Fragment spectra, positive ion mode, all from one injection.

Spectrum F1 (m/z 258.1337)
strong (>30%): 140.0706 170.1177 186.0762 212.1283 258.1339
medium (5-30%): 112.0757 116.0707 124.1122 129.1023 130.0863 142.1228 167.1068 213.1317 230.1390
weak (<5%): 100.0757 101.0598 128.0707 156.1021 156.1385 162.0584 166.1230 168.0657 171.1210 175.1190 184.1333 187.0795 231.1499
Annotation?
Likely formula C12H19NO5 ([M+H]+, ion C12H20NO5+). (p = 0.96). It comes off at 37 s.
Peak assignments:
  100.0757 C5H10NO+
  112.0757 C6H10NO+
  116.0707 C5H10NO2+
  124.1122 C8H14N+
  130.0863 C6H12NO2+
  140.0706 C7H10NO2+
  142.1228 C8H16NO+
  156.1021 C8H14NO2+
  167.1068 C10H15O2+ (loss of C2H5NO3)
  170.1177 C9H16NO2+ (loss of C3H4O3)
  186.0762 C8H12NO4+ (loss of C4H8O)
  212.1283 C11H18NO3+ (loss of CH2O2)
  230.1390 C11H20NO4+ (loss of CO)
  258.1339 precursor

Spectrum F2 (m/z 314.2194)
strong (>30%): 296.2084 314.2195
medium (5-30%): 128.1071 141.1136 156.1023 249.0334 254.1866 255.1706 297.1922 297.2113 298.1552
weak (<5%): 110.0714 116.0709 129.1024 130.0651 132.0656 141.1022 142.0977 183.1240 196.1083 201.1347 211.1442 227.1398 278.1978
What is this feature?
Likely formula C14H27N5O3 ([M+H]+, ion C14H28N5O3+). Likely class: Carboxylic acids and derivatives. (p = 0.96). It comes off at 54 s.
Peak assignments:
  116.0709 C5H10NO2+
  128.1071 C7H14NO+
  141.1136 C6H13N4+
  156.1023 C8H14NO2+
  183.1240 C8H15N4O+
  254.1866 C13H24N3O2+ (loss of CH4N2O)
  255.1706 C13H23N2O3+ (loss of CH5N3)
  296.2084 C14H26N5O2+ (loss of H2O)
  297.1922 C14H25N4O3+ (loss of NH3)
  314.2195 precursor
Structure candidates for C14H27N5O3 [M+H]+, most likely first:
  Acetyl-leucyl-argininal, CC(=O)NC(CC(C)C)C(=O)NC(C=O)CCCNC(=N)N 25%
  something else 75%

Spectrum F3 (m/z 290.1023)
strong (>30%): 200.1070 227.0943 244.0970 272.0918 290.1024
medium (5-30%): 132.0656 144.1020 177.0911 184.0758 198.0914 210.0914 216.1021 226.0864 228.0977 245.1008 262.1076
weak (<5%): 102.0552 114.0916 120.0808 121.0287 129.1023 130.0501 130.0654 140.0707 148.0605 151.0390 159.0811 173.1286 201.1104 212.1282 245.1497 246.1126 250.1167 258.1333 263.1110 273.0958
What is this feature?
The ion is C15H16NO5+. (p = 1.00). It comes off at 60 s.
Peak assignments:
  132.0656 C5H10NO3+
  148.0605 C5H10NO4+
  177.0911 C11H13O2+
  184.0758 C12H10NO+
  198.0914 C13H12NO+ (loss of C2H4O4)
  200.1070 C13H14NO+ (loss of C2H2O4)
  210.0914 C14H12NO+ (loss of CH4O4)
  216.1021 C13H14NO2+ (loss of C2H2O3)
  226.0864 C14H12NO2+ (loss of CH2O2 + H2O)
  227.0943 C14H13NO2+•
  244.0970 C14H14NO3+ (loss of CH2O2)
  246.1126 C14H16NO3+ (loss of CO2)
  262.1076 C14H16NO4+ (loss of CO)
  272.0918 C15H14NO4+ (loss of H2O)
  290.1024 precursor

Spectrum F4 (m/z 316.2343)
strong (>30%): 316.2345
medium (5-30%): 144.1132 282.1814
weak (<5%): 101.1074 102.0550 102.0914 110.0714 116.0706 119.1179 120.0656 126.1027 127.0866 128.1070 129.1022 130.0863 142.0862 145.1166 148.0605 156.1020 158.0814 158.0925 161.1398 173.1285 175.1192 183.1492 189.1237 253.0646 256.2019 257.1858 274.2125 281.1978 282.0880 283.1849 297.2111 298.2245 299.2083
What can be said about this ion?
Best ion formula, uncertain: C14H30N5O3+. (p = 0.71). It comes off at 60 s.
Peak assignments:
  101.1074 C5H13N2+
  102.0914 C5H12NO+
  116.0706 C5H10NO2+
  126.1027 C6H12N3+
  127.0866 C6H11N2O+
  128.1070 C7H14NO+
  144.1132 C6H14N3O+
  156.1020 C8H14NO2+
  158.0814 C7H12NO3+
  161.1398 C6H17N4O+
  183.1492 C10H19N2O+
  256.2019 C13H26N3O2+ (loss of CH4N2O)
  274.2125 C13H28N3O3+ (loss of CH2N2)
  281.1978 C14H25N4O2+ (loss of H2O + NH3)
  298.2245 C14H28N5O2+ (loss of H2O)
  299.2083 C14H27N4O3+ (loss of NH3)
  316.2345 precursor

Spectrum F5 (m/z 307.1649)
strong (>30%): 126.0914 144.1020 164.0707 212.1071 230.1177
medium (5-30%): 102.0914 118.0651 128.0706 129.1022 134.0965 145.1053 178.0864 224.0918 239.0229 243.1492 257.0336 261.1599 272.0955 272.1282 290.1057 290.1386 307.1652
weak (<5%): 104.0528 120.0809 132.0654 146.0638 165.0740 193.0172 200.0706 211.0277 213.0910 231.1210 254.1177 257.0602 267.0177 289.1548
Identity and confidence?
Likely formula C16H22N2O4 ([M+H]+, ion C16H23N2O4+). (p = 0.81). It comes off at 62 s.
Peak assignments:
  102.0914 C5H12NO+
  118.0651 C8H8N+
  126.0914 C7H12NO+
  128.0706 C6H10NO2+
  134.0965 C9H12N+
  144.1020 C7H14NO2+
  164.0707 C9H10NO2+
  178.0864 C10H12NO2+
  212.1071 C14H14NO+ (loss of C2H9NO3)
  213.0910 C14H13O2+ (loss of C2H10N2O2)
  224.0918 C11H14NO4+ (loss of C5H9N)
  230.1177 C14H16NO2+ (loss of C2H7NO2)
  243.1492 C15H19N2O+ (loss of CH2O2 + H2O)
  254.1177 C16H16NO2+ (loss of 2 H2O + NH3)
  261.1599 C15H21N2O2+ (loss of CH2O2)
  272.1282 C16H18NO3+ (loss of H2O + NH3)
  290.1386 C16H20NO4+ (loss of NH3)
  307.1652 precursor

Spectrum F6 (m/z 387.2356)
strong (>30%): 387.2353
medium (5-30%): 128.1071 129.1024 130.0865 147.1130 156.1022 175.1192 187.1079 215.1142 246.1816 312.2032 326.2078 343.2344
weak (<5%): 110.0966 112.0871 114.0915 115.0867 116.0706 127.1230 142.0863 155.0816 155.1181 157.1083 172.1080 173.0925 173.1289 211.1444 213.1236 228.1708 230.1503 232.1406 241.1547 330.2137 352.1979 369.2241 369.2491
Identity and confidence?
Likely formula C16H30N6O5 ([M+H]+, ion C16H31N6O5+). Likely class: Polypeptides. (p = 0.99). It comes off at 65 s.
Peak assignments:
  110.0966 C7H12N+
  112.0871 C5H10N3+
  114.0915 C6H12NO+
  115.0867 C5H11N2O+
  116.0706 C5H10NO2+
  127.1230 C7H15N2+
  128.1071 C7H14NO+
  130.0865 C6H12NO2+
  142.0863 C7H12NO2+
  147.1130 C6H15N2O2+
  155.0816 C7H11N2O2+
  155.1181 C8H15N2O+
  156.1022 C8H14NO2+
  172.1080 C7H14N3O2+
  173.0925 C7H13N2O3+
  173.1289 C8H17N2O2+
  175.1192 C6H15N4O2+
  187.1079 C8H15N2O3+
  211.1444 C11H19N2O2+
  213.1236 C10H17N2O3+
  215.1142 C8H15N4O3+
  228.1708 C11H22N3O2+
  230.1503 C10H20N3O3+
  232.1406 C8H18N5O3+
  241.1547 C12H21N2O3+
  246.1816 C11H24N3O3+
  312.2032 C14H26N5O3+ (loss of C2H5NO2)
  330.2137 C14H28N5O4+ (loss of C2H3NO)
  352.1979 C16H26N5O4+ (loss of H2O + NH3)
  369.2241 C16H29N6O4+ (loss of H2O)
  387.2353 precursor

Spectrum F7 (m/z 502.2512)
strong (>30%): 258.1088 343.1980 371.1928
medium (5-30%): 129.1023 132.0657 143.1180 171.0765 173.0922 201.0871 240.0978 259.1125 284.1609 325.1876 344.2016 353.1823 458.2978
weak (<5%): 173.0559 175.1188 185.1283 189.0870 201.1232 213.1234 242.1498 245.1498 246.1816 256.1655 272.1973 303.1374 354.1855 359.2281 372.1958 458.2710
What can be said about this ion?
Likely formula C21H35N5O9 ([M+H]+, ion C21H36N5O9+). (p = 0.91). It comes off at 66 s.
Peak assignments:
  132.0657 C5H10NO3+
  143.1180 C7H15N2O+
  171.0765 C7H11N2O3+
  173.0922 C7H13N2O3+
  201.0871 C8H13N2O4+
  213.1234 C10H17N2O3+
  240.0978 C10H14N3O4+
  245.1498 C11H21N2O4+
  256.1655 C12H22N3O3+
  258.1088 C10H16N3O5+
  284.1609 C13H22N3O4+
  325.1876 C15H25N4O4+
  343.1980 C15H27N4O5+
  359.2281 C16H31N4O5+
  371.1928 C16H27N4O6+

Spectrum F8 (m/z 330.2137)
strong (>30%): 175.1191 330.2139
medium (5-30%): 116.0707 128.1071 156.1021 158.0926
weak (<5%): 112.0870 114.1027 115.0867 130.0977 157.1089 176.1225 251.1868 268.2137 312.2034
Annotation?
Likely formula C14H27N5O4 ([M+H]+, ion C14H28N5O4+). (p = 0.78). It comes off at 66 s.
Peak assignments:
  112.0870 C5H10N3+
  114.1027 C5H12N3+
  115.0867 C5H11N2O+
  116.0707 C5H10NO2+
  128.1071 C7H14NO+
  156.1021 C8H14NO2+
  158.0926 C6H12N3O2+
  175.1191 C6H15N4O2+
  312.2034 C14H26N5O3+ (loss of H2O)
  330.2139 precursor

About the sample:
Organism or sample type: Variovorax sp. GV035
Instrument: Q Exactive
Strain: Variovorax sp. GV035
Extract: methanol-water (1:1)
Material: culture supernatant
Method: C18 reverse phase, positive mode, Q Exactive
Medium: R2A
Project: Populus trees 153 microbial isolates
Accession: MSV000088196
